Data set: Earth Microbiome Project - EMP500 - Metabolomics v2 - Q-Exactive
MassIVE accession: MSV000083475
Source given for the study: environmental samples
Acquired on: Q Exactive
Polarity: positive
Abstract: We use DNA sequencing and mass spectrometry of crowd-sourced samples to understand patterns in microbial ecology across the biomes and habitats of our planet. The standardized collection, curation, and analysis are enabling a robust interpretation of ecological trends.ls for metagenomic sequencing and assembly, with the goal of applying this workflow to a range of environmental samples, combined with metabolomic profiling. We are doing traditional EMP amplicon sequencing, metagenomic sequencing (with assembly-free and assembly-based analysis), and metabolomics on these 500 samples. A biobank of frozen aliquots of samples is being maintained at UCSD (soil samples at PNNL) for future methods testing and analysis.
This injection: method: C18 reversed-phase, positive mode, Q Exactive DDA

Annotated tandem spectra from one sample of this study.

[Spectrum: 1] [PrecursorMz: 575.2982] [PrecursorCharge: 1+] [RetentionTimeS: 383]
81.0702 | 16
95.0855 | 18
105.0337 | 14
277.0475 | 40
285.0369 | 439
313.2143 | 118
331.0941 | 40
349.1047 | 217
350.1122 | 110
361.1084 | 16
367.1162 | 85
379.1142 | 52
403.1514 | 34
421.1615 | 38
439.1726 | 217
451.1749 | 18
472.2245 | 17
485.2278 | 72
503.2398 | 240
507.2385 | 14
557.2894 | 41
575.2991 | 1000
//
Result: C33H44NaO7+; most likely C33H44O7 as [M+Na]+. No structure assigned. Estimated probability 0.95.
Peaks:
575.2991 precursor
503.2398 C29H36NaO6+ (C4H8O lost)
439.1726 C23H28NaO7+
421.1615 C23H26NaO6+
403.1514 C23H24NaO5+
379.1142 C20H20NaO6+
367.1162 C19H20NaO6+
350.1122 C19H19NaO5+•
349.1047 C19H18NaO5+
331.0941 C19H16NaO4+
313.2143 C19H30NaO2+
285.0369 C13H10NaO6+
277.0475 C15H10NaO4+
95.0855 C7H11+

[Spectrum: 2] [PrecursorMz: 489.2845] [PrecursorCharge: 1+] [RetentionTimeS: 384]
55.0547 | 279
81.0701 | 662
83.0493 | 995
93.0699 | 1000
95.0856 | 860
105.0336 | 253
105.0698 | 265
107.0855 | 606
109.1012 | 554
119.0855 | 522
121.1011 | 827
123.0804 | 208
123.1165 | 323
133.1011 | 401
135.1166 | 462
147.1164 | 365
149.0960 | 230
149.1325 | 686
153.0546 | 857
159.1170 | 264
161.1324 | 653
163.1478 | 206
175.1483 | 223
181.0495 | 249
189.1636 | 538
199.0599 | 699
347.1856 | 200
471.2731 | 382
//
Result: The ion is C28H41O7+. Estimated probability 1.00.
Peaks:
471.2731 C28H39O6+ (H2O lost)
347.1856 C20H27O5+
199.0599 C9H11O5+
189.1636 C14H21+
181.0495 C9H9O4+
175.1483 C13H19+
163.1478 C12H19+
161.1324 C12H17+
159.1170 C12H15+
153.0546 C8H9O3+
149.1325 C11H17+
149.0960 C10H13O+
147.1164 C11H15+
135.1166 C10H15+
133.1011 C10H13+
123.1165 C9H15+
123.0804 C8H11O+
119.0855 C9H11+
109.1012 C8H13+
107.0855 C8H11+
105.0698 C8H9+
105.0336 C7H5O+
95.0856 C7H11+
93.0699 C7H9+
83.0493 C5H7O+
81.0701 C6H9+
55.0547 C4H7+

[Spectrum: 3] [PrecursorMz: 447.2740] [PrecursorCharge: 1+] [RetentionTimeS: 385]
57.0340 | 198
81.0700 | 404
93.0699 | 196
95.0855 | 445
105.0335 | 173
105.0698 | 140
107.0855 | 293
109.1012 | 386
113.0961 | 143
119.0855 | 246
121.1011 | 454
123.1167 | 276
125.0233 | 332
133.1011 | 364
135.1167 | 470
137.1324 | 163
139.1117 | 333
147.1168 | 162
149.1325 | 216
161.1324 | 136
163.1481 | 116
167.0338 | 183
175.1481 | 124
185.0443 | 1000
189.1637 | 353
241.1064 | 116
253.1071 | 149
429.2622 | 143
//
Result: The ion is C26H39O6+. Estimated probability 0.99.
Peaks:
429.2622 C26H37O5+ (H2O lost)
253.1071 C13H17O5+
241.1064 C12H17O5+
189.1637 C14H21+
185.0443 C8H9O5+
175.1481 C13H19+
167.0338 C8H7O4+
163.1481 C12H19+
161.1324 C12H17+
149.1325 C11H17+
147.1168 C11H15+
139.1117 C9H15O+
137.1324 C10H17+
135.1167 C10H15+
133.1011 C10H13+
125.0233 C6H5O3+
123.1167 C9H15+
119.0855 C9H11+
113.0961 C7H13O+
109.1012 C8H13+
107.0855 C8H11+
105.0698 C8H9+
105.0335 C7H5O+
95.0855 C7H11+
93.0699 C7H9+
81.0700 C6H9+
57.0340 C3H5O+

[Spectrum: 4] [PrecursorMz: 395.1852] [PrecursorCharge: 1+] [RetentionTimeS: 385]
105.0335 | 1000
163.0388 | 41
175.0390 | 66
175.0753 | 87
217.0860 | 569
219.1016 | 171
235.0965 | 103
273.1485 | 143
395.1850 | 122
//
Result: Ion formula probably C24H27O5+. Estimated probability 0.72.
Peaks:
395.1850 precursor
273.1485 C17H21O3+
235.0965 C13H15O4+
219.1016 C13H15O3+
217.0860 C13H13O3+
175.0753 C11H11O2+
175.0390 C10H7O3+
163.0388 C9H7O3+
105.0335 C7H5O+

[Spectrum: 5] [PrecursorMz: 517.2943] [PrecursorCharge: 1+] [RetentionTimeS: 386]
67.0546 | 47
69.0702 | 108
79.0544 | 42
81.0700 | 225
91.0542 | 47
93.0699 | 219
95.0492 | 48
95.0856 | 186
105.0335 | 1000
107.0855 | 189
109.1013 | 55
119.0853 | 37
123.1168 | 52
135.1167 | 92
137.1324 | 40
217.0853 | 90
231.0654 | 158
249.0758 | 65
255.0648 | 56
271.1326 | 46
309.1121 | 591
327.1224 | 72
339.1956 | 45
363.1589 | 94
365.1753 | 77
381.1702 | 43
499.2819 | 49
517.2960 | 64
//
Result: The ion is C33H41O5+. Estimated probability 0.93.
Peaks:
517.2960 precursor
381.1702 C23H25O5+
365.1753 C23H25O4+
363.1589 C23H23O4+
339.1956 C22H27O3+
327.1224 C19H19O5+
309.1121 C19H17O4+
271.1326 C17H19O3+
255.0648 C15H11O4+
249.0758 C13H13O5+
231.0654 C13H11O4+
217.0853 C13H13O3+
135.1167 C10H15+
123.1168 C9H15+
109.1013 C8H13+
107.0855 C8H11+
105.0335 C7H5O+
95.0856 C7H11+
95.0492 C6H7O+
93.0699 C7H9+
91.0542 C7H7+
81.0700 C6H9+
79.0544 C6H7+
69.0702 C5H9+
67.0546 C5H7+

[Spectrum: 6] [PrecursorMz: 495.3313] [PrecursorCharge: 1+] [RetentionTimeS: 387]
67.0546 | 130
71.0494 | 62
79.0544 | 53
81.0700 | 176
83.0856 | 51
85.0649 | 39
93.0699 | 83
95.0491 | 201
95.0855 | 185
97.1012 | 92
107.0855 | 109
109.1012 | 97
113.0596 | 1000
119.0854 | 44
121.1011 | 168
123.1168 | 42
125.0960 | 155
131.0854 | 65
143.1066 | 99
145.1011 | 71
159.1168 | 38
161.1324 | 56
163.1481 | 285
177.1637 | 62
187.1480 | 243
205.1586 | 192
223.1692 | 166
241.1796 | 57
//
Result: The ion is C28H47O7+. Estimated probability 0.91.
Peaks:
241.1796 C14H25O3+
223.1692 C14H23O2+
205.1586 C14H21O+
187.1480 C14H19+
177.1637 C13H21+
163.1481 C12H19+
161.1324 C12H17+
145.1011 C11H13+
143.1066 C8H15O2+
131.0854 C10H11+
125.0960 C8H13O+
123.1168 C9H15+
119.0854 C9H11+
113.0596 C6H9O2+
109.1012 C8H13+
107.0855 C8H11+
97.1012 C7H13+
95.0855 C7H11+
95.0491 C6H7O+
93.0699 C7H9+
83.0856 C6H11+
81.0700 C6H9+
79.0544 C6H7+
71.0494 C4H7O+
67.0546 C5H7+

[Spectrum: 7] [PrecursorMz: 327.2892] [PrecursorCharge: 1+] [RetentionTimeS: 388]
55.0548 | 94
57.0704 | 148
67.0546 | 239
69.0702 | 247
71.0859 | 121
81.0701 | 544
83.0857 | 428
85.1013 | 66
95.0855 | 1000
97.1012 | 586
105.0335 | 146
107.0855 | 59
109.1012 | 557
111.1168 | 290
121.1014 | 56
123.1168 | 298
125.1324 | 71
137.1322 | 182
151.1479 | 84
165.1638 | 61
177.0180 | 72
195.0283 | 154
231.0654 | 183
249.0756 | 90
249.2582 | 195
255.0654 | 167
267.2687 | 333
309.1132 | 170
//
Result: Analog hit: MG 18:1 | [M+H-H2O]+ | delta -12.0000 | -C. Ion formula C20H39O3+. Treat the relationship as a lead only.
Peaks:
165.1638 C12H21+
151.1479 C11H19+
137.1322 C10H17+
125.1324 C9H17+
123.1168 C9H15+
111.1168 C8H15+
109.1012 C8H13+
107.0855 C8H11+
97.1012 C7H13+
95.0855 C7H11+
85.1013 C6H13+
83.0857 C6H11+
81.0701 C6H9+
71.0859 C5H11+
69.0702 C5H9+
67.0546 C5H7+
57.0704 C4H9+
55.0548 C4H7+

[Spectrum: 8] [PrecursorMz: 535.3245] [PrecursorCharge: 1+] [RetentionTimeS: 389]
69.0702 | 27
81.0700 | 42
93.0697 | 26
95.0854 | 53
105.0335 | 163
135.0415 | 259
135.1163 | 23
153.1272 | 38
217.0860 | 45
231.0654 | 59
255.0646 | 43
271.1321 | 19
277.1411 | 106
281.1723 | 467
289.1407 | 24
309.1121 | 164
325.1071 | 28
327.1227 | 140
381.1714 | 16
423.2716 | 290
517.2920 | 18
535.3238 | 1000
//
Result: The ion is C28H48NaO8+. Another ion of the same compound would help confirm this. Estimated probability 0.95.
Peaks:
535.3238 precursor
423.2716 C22H40NaO6+
289.1407 C15H22NaO4+
281.1723 C14H26NaO4+
277.1411 C14H22NaO4+
231.0654 C13H11O4+
217.0860 C13H13O3+
153.1272 C10H17O+
135.1163 C10H15+
135.0415 C6H8NaO2+
105.0335 C7H5O+
95.0854 C7H11+
93.0697 C7H9+
81.0700 C6H9+
69.0702 C5H9+

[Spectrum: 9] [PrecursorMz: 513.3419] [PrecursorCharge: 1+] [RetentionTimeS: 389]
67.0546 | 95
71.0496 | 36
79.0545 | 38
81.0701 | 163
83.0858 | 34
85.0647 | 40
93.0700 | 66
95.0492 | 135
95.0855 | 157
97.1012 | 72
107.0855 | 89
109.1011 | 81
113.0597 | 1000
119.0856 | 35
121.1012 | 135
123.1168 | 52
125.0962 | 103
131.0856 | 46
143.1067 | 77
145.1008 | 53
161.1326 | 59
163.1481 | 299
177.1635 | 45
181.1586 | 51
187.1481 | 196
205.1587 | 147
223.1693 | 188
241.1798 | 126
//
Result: The ion is C28H49O8+. Estimated probability 0.97.
Peaks:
241.1798 C14H25O3+
223.1693 C14H23O2+
205.1587 C14H21O+
187.1481 C14H19+
181.1586 C12H21O+
177.1635 C13H21+
163.1481 C12H19+
161.1326 C12H17+
145.1008 C11H13+
143.1067 C8H15O2+
131.0856 C10H11+
125.0962 C8H13O+
123.1168 C9H15+
113.0597 C6H9O2+
109.1011 C8H13+
107.0855 C8H11+
97.1012 C7H13+
95.0855 C7H11+
95.0492 C6H7O+
93.0700 C7H9+
81.0701 C6H9+
67.0546 C5H7+

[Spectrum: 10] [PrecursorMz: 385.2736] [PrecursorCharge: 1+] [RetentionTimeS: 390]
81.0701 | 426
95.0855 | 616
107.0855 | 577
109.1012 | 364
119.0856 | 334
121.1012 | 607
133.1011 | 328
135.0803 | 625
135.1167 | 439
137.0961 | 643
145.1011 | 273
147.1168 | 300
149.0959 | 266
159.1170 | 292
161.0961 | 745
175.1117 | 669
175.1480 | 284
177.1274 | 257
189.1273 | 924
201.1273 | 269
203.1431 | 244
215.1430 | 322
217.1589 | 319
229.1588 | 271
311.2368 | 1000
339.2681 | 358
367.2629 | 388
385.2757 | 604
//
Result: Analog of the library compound (CC(C(=O)O)C1CCC2(C)C3C(=O)C=C4C(CCC(=O)C4(C)C)C3(C)CCC12C); mass difference -15.9949, -O. Ion C25H37O3+, neutral C25H36O3. Likely change: one oxygen fewer (a deoxy form). The link is tentative.
Peaks:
385.2757 precursor
367.2629 C25H35O2+ (H2O lost)
339.2681 C24H35O+ (CH2O2 lost)
311.2368 C22H31O+ (C3H6O2 lost)
215.1430 C15H19O+
203.1431 C14H19O+
189.1273 C13H17O+
177.1274 C12H17O+
175.1480 C13H19+
175.1117 C12H15O+
161.0961 C11H13O+
159.1170 C12H15+
149.0959 C10H13O+
147.1168 C11H15+
145.1011 C11H13+
137.0961 C9H13O+
135.1167 C10H15+
135.0803 C9H11O+
133.1011 C10H13+
119.0856 C9H11+
109.1012 C8H13+
107.0855 C8H11+
95.0855 C7H11+
81.0701 C6H9+

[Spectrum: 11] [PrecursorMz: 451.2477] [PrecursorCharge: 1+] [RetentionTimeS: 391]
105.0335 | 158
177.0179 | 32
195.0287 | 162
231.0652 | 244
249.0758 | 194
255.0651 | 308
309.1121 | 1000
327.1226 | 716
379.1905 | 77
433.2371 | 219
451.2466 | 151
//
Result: The ion is C28H35O5+. Likely class: Benzene and substituted derivatives. Estimated probability 1.00.
Peaks:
451.2466 precursor
433.2371 C28H33O4+ (H2O lost)
379.1905 C24H27O4+ (C4H8O lost)
327.1226 C19H19O5+
309.1121 C19H17O4+
255.0651 C15H11O4+
249.0758 C13H13O5+
231.0652 C13H11O4+
195.0287 C9H7O5+
105.0335 C7H5O+

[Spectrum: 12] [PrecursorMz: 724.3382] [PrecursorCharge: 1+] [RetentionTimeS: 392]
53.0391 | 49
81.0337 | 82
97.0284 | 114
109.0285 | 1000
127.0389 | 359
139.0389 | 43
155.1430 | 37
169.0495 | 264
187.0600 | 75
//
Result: C32H54NO17+; most likely C32H50O17 as [M+NH4]+. No structure assigned. Estimated probability 0.98.
Peaks:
187.0600 C8H11O5+
169.0495 C8H9O4+
139.0389 C7H7O3+
127.0389 C6H7O3+
109.0285 C6H5O2+
97.0284 C5H5O2+
81.0337 C5H5O+
53.0391 C4H5+

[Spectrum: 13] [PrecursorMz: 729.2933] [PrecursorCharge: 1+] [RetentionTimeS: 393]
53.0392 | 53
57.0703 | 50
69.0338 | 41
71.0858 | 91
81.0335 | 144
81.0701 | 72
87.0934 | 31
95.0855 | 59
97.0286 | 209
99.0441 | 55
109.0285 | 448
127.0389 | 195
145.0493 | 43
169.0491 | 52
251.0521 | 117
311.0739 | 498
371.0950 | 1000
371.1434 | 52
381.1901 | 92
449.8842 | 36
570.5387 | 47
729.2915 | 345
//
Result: C32H50NaO17+; most likely C32H50O17 as [M+Na]+. No structure assigned. Another ion of the same compound would help confirm this. Estimated probability 0.91.
Peaks:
729.2915 precursor
381.1901 C20H29O7+
371.1434 C28H19O+
371.0950 C14H20NaO10+
311.0739 C12H16NaO8+
251.0521 C10H12NaO6+
169.0491 C8H9O4+
145.0493 C6H9O4+
127.0389 C6H7O3+
109.0285 C6H5O2+
99.0441 C5H7O2+
97.0286 C5H5O2+
95.0855 C7H11+
81.0701 C6H9+
81.0335 C5H5O+
71.0858 C5H11+
69.0338 C4H5O+
57.0703 C4H9+
53.0392 C4H5+

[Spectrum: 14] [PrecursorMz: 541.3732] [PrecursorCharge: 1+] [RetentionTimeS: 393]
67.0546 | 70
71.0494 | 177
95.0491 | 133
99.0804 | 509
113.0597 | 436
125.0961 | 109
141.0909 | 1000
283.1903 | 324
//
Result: Ion formula probably C30H53O8+. Estimated probability 0.76.
Peaks:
283.1903 C16H27O4+
141.0909 C8H13O2+
125.0961 C8H13O+
113.0597 C6H9O2+
99.0804 C6H11O+
95.0491 C6H7O+
71.0494 C4H7O+
67.0546 C5H7+
Structure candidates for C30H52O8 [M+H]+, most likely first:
CCC1OC(=O)C(C)C(O)C(C)C(OC2OC(C)CC(C)C2C)C(C)(C)CC(C)C(=O)C(C)=CC1(O)CO: 0.10
not listed: 0.90

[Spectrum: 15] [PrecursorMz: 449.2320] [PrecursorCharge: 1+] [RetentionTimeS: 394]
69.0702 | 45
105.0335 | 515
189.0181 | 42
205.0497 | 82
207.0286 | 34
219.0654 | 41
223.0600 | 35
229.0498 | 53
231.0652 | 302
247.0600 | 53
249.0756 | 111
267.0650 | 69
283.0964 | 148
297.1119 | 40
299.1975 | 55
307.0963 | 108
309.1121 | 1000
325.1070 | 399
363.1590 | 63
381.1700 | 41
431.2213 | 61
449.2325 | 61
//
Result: The ion is C28H33O5+. Likely class: Benzene and substituted derivatives. Estimated probability 0.99.
Peaks:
449.2325 precursor
431.2213 C28H31O4+ (H2O lost)
381.1700 C23H25O5+ (C5H8 lost)
363.1590 C23H23O4+ (C5H10O lost)
325.1070 C19H17O5+
309.1121 C19H17O4+
307.0963 C19H15O4+
297.1119 C18H17O4+
283.0964 C17H15O4+
267.0650 C16H11O4+
249.0756 C13H13O5+
247.0600 C13H11O5+
231.0652 C13H11O4+
229.0498 C13H9O4+
219.0654 C12H11O4+
205.0497 C11H9O4+
105.0335 C7H5O+
69.0702 C5H9+

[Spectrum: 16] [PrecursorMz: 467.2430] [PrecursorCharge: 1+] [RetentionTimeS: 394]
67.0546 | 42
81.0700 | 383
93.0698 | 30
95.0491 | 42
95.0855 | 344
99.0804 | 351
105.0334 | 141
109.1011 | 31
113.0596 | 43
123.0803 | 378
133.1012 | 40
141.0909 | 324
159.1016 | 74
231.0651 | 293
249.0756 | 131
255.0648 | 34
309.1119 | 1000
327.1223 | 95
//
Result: The ion is C28H35O6+. Estimated probability 0.98.
Peaks:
327.1223 C19H19O5+
309.1119 C19H17O4+
249.0756 C13H13O5+
231.0651 C13H11O4+
159.1016 C8H15O3+
141.0909 C8H13O2+
133.1012 C10H13+
123.0803 C8H11O+
113.0596 C6H9O2+
105.0334 C7H5O+
99.0804 C6H11O+
95.0855 C7H11+
95.0491 C6H7O+
81.0700 C6H9+
67.0546 C5H7+

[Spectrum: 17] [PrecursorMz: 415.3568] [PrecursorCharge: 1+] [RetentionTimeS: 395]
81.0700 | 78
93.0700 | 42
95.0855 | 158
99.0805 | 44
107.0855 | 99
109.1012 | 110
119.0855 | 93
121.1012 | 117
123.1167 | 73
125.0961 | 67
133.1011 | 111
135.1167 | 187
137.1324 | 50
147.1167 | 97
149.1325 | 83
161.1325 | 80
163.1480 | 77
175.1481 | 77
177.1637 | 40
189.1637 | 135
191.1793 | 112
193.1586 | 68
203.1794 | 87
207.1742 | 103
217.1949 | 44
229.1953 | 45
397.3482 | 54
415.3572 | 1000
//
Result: Level 3: related to the [M+H-H2O]+ ion of Panaxadiol, CC1(C)CCCC(C)(C2CCC3(C)C2C(O)CC2C4(C)CCC(O)C(C)(C)C4CCC23C)O1, with -C2H4 (-28.0313 Da). Ion formula C28H47O2+. The formula is firmer than the structure.
Peaks:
415.3572 precursor
229.1953 C17H25+
217.1949 C16H25+
207.1742 C14H23O+
203.1794 C15H23+
193.1586 C13H21O+
191.1793 C14H23+
189.1637 C14H21+
177.1637 C13H21+
175.1481 C13H19+
163.1480 C12H19+
161.1325 C12H17+
149.1325 C11H17+
147.1167 C11H15+
137.1324 C10H17+
135.1167 C10H15+
133.1011 C10H13+
123.1167 C9H15+
119.0855 C9H11+
109.1012 C8H13+
107.0855 C8H11+
99.0805 C6H11O+
95.0855 C7H11+
93.0700 C7H9+
81.0700 C6H9+

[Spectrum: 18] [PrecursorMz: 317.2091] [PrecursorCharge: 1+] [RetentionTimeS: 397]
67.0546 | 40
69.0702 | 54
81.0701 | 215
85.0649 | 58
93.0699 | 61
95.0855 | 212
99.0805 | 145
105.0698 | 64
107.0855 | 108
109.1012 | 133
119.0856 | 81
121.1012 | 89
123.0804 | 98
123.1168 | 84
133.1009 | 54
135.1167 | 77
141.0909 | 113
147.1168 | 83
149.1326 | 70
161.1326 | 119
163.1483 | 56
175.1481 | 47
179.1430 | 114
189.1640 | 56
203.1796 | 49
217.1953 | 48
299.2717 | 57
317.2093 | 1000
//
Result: The ion is C18H30NaO3+. Another ion of the same compound would help confirm this. Estimated probability 0.92.
Peaks:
317.2093 precursor
217.1953 C16H25+
203.1796 C15H23+
189.1640 C14H21+
179.1430 C12H19O+
175.1481 C13H19+
163.1483 C12H19+
161.1326 C12H17+
149.1326 C11H17+
147.1168 C11H15+
141.0909 C8H13O2+
135.1167 C10H15+
133.1009 C10H13+
123.1168 C9H15+
123.0804 C8H11O+
119.0856 C9H11+
109.1012 C8H13+
107.0855 C8H11+
105.0698 C8H9+
99.0805 C6H11O+
95.0855 C7H11+
93.0699 C7H9+
85.0649 C5H9O+
81.0701 C6H9+
69.0702 C5H9+
67.0546 C5H7+

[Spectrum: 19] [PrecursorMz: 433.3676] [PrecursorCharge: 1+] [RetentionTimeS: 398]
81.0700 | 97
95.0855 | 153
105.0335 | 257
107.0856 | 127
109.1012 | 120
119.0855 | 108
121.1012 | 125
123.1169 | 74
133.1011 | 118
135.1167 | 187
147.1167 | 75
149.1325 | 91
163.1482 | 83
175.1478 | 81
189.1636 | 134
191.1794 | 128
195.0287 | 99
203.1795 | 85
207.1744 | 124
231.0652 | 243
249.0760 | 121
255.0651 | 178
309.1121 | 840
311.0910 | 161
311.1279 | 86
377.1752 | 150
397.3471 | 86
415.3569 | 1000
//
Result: The ion is C28H49O3+. Estimated probability 0.92.
Peaks:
415.3569 C28H47O2+ (H2O lost)
397.3471 C28H45O+ (2 H2O lost)
207.1744 C14H23O+
203.1795 C15H23+
191.1794 C14H23+
189.1636 C14H21+
175.1478 C13H19+
163.1482 C12H19+
149.1325 C11H17+
147.1167 C11H15+
135.1167 C10H15+
133.1011 C10H13+
123.1169 C9H15+
119.0855 C9H11+
109.1012 C8H13+
107.0856 C8H11+
105.0335 C7H5O+
95.0855 C7H11+
81.0700 C6H9+
Structure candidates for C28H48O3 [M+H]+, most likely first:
C=C(C)C(C)CCC(C)C1CCC2C3CC(O)C4(O)CC(O)CCC4(C)C3CCC12C: 0.15
CC(CCC(C)(O)CCO)C1CCC2C3CC=C4CC(C)(O)CCC4(C)C3CCC12C: 0.09
not listed: 0.76

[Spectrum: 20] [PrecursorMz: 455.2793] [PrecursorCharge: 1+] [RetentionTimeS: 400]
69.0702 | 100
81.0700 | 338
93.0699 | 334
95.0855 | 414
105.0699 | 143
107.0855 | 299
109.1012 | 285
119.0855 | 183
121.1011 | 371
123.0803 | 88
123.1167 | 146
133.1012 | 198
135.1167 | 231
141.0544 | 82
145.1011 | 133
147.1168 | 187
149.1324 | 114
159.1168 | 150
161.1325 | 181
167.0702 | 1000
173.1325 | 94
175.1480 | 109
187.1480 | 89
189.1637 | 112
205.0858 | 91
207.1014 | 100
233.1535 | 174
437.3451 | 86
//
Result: Ion formula probably C28H39O5+. Estimated probability 0.69.
Peaks:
233.1535 C15H21O2+
207.1014 C12H15O3+
205.0858 C12H13O3+
189.1637 C14H21+
187.1480 C14H19+
175.1480 C13H19+
173.1325 C13H17+
167.0702 C9H11O3+
161.1325 C12H17+
159.1168 C12H15+
149.1324 C11H17+
147.1168 C11H15+
145.1011 C11H13+
141.0544 C7H9O3+
135.1167 C10H15+
133.1012 C10H13+
123.1167 C9H15+
123.0803 C8H11O+
119.0855 C9H11+
109.1012 C8H13+
107.0855 C8H11+
105.0699 C8H9+
95.0855 C7H11+
93.0699 C7H9+
81.0700 C6H9+
69.0702 C5H9+

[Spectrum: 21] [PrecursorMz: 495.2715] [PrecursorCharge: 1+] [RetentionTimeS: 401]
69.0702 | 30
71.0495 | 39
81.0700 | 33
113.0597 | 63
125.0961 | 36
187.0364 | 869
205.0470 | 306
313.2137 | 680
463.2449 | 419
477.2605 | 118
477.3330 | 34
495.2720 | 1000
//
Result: C28H40NaO6+; most likely C28H40O6 as [M+Na]+. No structure assigned. Estimated probability 0.94.
Peaks:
495.2720 precursor
477.2605 C28H38NaO5+ (H2O lost)
463.2449 C27H36NaO5+ (CH4O lost)
313.2137 C19H30NaO2+
205.0470 C9H10NaO4+
187.0364 C9H8NaO3+
125.0961 C8H13O+
113.0597 C6H9O2+
71.0495 C4H7O+

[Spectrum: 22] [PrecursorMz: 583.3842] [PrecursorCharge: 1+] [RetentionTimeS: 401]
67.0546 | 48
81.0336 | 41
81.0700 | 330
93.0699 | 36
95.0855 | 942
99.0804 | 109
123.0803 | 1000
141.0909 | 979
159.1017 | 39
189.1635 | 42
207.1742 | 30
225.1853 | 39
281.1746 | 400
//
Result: The ion is C32H55O9+. Estimated probability 0.98.
Peaks:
281.1746 C16H25O4+
189.1635 C14H21+
141.0909 C8H13O2+
123.0803 C8H11O+
99.0804 C6H11O+
95.0855 C7H11+
81.0700 C6H9+
81.0336 C5H5O+
67.0546 C5H7+
